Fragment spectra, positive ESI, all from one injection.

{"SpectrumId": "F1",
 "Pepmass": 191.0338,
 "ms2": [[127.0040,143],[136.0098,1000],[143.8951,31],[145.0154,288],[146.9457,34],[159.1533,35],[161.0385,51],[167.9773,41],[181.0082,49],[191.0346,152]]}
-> No confident match or formula. Retention 245 s.

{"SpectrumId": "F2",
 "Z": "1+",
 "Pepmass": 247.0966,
 "ms2": [[118.9925,15],[124.0868,201],[159.0442,40,"C10H7O2+"],[168.9902,26],[175.0389,722,"C10H7O3+"],[187.0018,78],[187.0388,60,"C11H7O3+"],[189.0537,22],[201.0539,47,"C12H9O3+"],[229.0854,123,"C14H13O3+"],[247.0964,1000,"C14H15O4+ (precursor)"]]}
-> Likely formula C14H14O4 ([M+H]+, ion C14H15O4+). Class: Coumarins and derivatives. Retention 70 s.
Chance of each structure for C14H14O4 [M+H]+: 19% CC1(C)Oc2ccc3ccc(=O)oc3c2CC1O; 14% columbianetin, CC(C)(O)C1Cc2c(ccc3ccc(=O)oc23)O1; 11% CC1(CO)CCc2c(ccc3ccc(=O)oc23)O1; 8% CC(CO)C1Cc2c(ccc3ccc(=O)oc23)O1 (in silico); 3% CC1(C)OC1Cc1c(O)ccc2ccc(=O)oc12; 45% none of these

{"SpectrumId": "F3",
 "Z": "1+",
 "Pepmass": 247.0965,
 "ms2": [[124.0868,70],[147.0438,19],[159.0443,32,"C10H7O2+"],[175.0389,575,"C10H7O3+"],[187.0386,55,"C11H7O3+"],[187.0748,18],[189.0544,14],[201.0546,50,"C12H9O3+"],[229.0857,104,"C14H13O3+"],[247.0964,1000,"C14H15O4+ (precursor)"]]}
-> Likely formula C14H14O4 ([M+H]+, ion C14H15O4+). Class: Coumarins and derivatives. Retention 100 s.
Chance of each structure for C14H14O4 [M+H]+: 20% CC1(C)Oc2ccc3ccc(=O)oc3c2CC1O; 14% columbianetin, CC(C)(O)C1Cc2c(ccc3ccc(=O)oc23)O1; 11% CC1(CO)CCc2c(ccc3ccc(=O)oc23)O1; 8% CC(CO)C1Cc2c(ccc3ccc(=O)oc23)O1 (in silico); 3% CC1(C)OC1Cc1c(O)ccc2ccc(=O)oc12; 44% none of these

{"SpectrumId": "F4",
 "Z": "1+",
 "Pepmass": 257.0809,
 "ms2": [[76.8995,31],[81.9541,29],[106.0970,39],[121.0518,46],[135.0442,48,"C8H7O2+"],[140.0679,40],[163.0389,783,"C9H7O3+"],[169.0652,38],[229.0858,1000,"C14H13O3+"],[257.0806,418,"C15H13O4+ (precursor)"]]}
-> Composition C15H13O4+; not identified further. Retention 297 s.

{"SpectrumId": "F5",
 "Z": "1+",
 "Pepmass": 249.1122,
 "ms2": [[81.0700,38],[83.0129,104,"C4H3O2+"],[85.0284,41,"C4H5O2+"],[91.0542,531,"C7H7+ benzyl/tropylium"],[105.0699,1000,"C8H9+ (piece *CCc1ccccc1)"],[113.0231,52,"C5H5O3+"],[115.0390,357,"C5H7O3+"],[115.0541,245,"C9H7+"],[117.0698,270,"C9H9+"],[119.0855,35],[121.0282,41,"C7H5O2+"],[128.0620,28],[129.0697,118,"C10H9+"],[133.0647,65,"C9H9O+"],[133.1012,32],[143.0854,113,"C11H11+"],[145.1011,47],[151.0756,47],[153.0546,63,"C8H9O3+"],[153.0698,291,"C12H9+"],[155.0854,151,"C12H11+"],[157.1012,133],[170.0722,72],[171.0805,78,"C12H11O+"],[181.0647,241,"C13H9O+"],[185.0961,444,"C13H13O+"],[185.1323,322],[195.0806,29,"C14H11O+"],[195.1169,40],[199.0754,65,"C13H11O2+"],[203.1432,32],[213.0912,211,"C14H13O2+"],[213.1269,199],[231.1017,155,"C14H15O3+"],[231.1377,115],[249.1116,94,"C14H17O4+ (precursor)"]]}
-> Putatively 3-hydroxy-4-methoxy-2-(2-phenylethyl)-2,3-dihydropyran-6-one (C14H16O4, [M+H]+): COC1=CC(=O)OC(CCc2ccccc2)C1O. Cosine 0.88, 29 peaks. Retention 238 s.

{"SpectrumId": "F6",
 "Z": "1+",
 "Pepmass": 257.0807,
 "ms2": [[82.0768,28],[131.0491,125,"C9H7O+"],[140.0680,39],[159.0439,418,"C10H7O2+"],[173.0591,59,"C11H9O2+"],[175.0389,101,"C10H7O3+"],[187.0388,291,"C11H7O3+"],[187.0747,61,"C12H11O2+"],[189.0544,642,"C11H9O3+"],[203.0343,35,"C11H7O4+"],[215.0709,208,"C13H11O3+"],[222.0195,50],[229.0859,357,"C14H13O3+"],[232.0048,43],[241.9871,49],[250.0142,135],[257.0808,1000,"C15H13O4+ (precursor)"]]}
-> Composition C15H13O4+; not identified further. Class: Coumarins and derivatives. Retention 328 s.

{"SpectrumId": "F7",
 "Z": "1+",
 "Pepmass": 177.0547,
 "ms2": [[79.0544,13,"C6H7+"],[91.0543,6,"C7H7+"],[103.0541,9,"C8H7+"],[105.0699,6,"C8H9+"],[118.0412,23,"C8H6O+•"],[121.0647,135,"C8H9O+"],[133.0647,151,"C9H9O+"],[149.0598,15,"C9H9O2+"],[162.0308,6],[177.0546,1000,"C10H9O3+ (precursor)"]]}
-> Level 2: herniarin | C10H8O3 | [M+H]+ | COc1ccc2ccc(=O)oc2c1. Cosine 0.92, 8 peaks. Retention 197 s.

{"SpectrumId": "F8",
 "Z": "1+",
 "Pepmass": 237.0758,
 "ms2": [[191.0337,73,"C10H7O4+"],[193.0495,117,"C10H9O4+"],[194.0575,8],[204.0421,9],[207.0287,130,"C10H7O5+"],[221.0444,14],[222.0523,387,"C11H10O5+•"],[237.0757,1000,"C12H13O5+ (precursor)"]]}
-> Likely formula C12H12O5 ([M+H]+, ion C12H13O5+). Class: Coumarins and derivatives. Retention 256 s.
Chance of each structure for C12H12O5 [M+H]+: 26% 5,7,8-Trimethoxycoumarin, COc1cc(OC)c2ccc(=O)oc2c1OC; 14% 5,6,7-Trimethoxycoumarin, COc1cc2oc(=O)ccc2c(OC)c1OC; 3% 5,6,7-trimethoxyisochromen-1-one, COc1cc2c(=O)occc2c(OC)c1OC; 57% none of these

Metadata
MS platform: Q Exactive
Study design: A library of natural product samples arranged in multi-well plates was profiled by LC-MS/MS in positive mode on a Q Exactive for GNPS spectral library building. No treatment comparison is designed.
Preparation in this study: Natural product library plates analysed by LC-MS/MS, Q Exactive, positive ionisation mode.
Sample: method: Q Exactive, positive mode; material: natural product library plate
Data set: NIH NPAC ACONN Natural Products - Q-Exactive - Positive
